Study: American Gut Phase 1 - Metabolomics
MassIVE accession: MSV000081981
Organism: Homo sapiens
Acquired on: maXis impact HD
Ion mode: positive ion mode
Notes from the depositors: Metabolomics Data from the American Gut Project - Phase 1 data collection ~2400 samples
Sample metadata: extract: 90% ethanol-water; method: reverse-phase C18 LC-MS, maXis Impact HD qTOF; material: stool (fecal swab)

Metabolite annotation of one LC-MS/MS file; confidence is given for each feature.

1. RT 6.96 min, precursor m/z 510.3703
133.085 3
135.116 3 C10H15+
142.025 100 C2H9NO4P+
143.029 2
147.116 6 C11H15+
161.130 6 C12H17+
175.147 3 C13H19+
255.229 4
369.350 43 C27H45+
370.354 14
Annotation: Level 3: C29H52NO4P | [M+H]+ | C1CC(OP(=O)(O)OCCN)CC2=CCC3C(CCC4(C)C(C(C)CCCC(C)C)CCC34)C12C or isomer

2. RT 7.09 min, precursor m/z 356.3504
75.024 11
95.014 9
111.067 8
111.117 23 C8H15+
121.102 13
205.123 9
331.302 11
338.338 100 C22H44NO+ loss of H2O
339.338 9
354.321 11
Annotation: Ion formula C22H46NO2+; adduct and structure open.

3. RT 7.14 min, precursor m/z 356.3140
77.003 15
86.096 31 C5H12N+
90.055 50 C3H8NO2+
95.084 21 C7H11+
132.101 100 C6H14NO2+
310.309 18 C20H40NO+ loss of CH2O2
313.291 28
338.335 43
354.312 21
356.317 34
Annotation: Ion formula C21H42NO3+; adduct and structure open. Class: Carboxylic acids and derivatives.

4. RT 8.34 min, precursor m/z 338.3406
83.084 4 C6H11+
95.085 3 C7H11+
97.100 4 C7H13+
111.116 3 C8H15+
114.091 3 C6H12NO+
128.106 3 C7H14NO+
303.302 7 C22H39+ loss of H2O + NH3
321.315 15
322.319 4
338.340 100 C22H44NO+ (precursor)
Annotation: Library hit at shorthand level: FA 22:1 amide | C22H43NO | [M+H]+. Class: fatty acid amide.

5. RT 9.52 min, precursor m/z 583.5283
123.114 12
125.131 9 C9H17+
253.251 9 C17H33O+
265.250 47 C18H33O+
281.244 15 C18H33O2+
283.260 93 C18H35O2+
299.256 100 C18H35O3+
300.257 20
558.023 9
581.259 10
Annotation: Ion formula C36H71O5+; adduct and structure open.
Structure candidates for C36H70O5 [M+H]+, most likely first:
- 2-(2-hexadecanoyloxyethoxy)ethyl hexadecanoate, CCCCCCCCCCCCCCCC(=O)OCCOCCOC(=O)CCCCCCCCCCCCCCC, p=14%
- octadecanoyloxy octadecaneperoxoate, CCCCCCCCCCCCCCCCCC(=O)OOOC(=O)CCCCCCCCCCCCCCCCC, p=6%
- 12-(12-hydroxyoctadecanoyloxy)octadecanoic acid, CCCCCCC(O)CCCCCCCCCCC(=O)OC(CCCCCC)CCCCCCCCCCC(=O)O, p=3%
- not listed, p=77%

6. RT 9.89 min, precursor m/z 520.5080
180.986 6
264.267 100 C18H34N+
265.271 22
282.279 11
300.069 7
502.494 7 C34H64NO+ loss of H2O
517.330 20
517.416 6
518.334 7
520.508 31 C34H66NO2+ (precursor)
Annotation: Ion formula C34H66NO2+; adduct and structure open. Class: Sphingolipids.
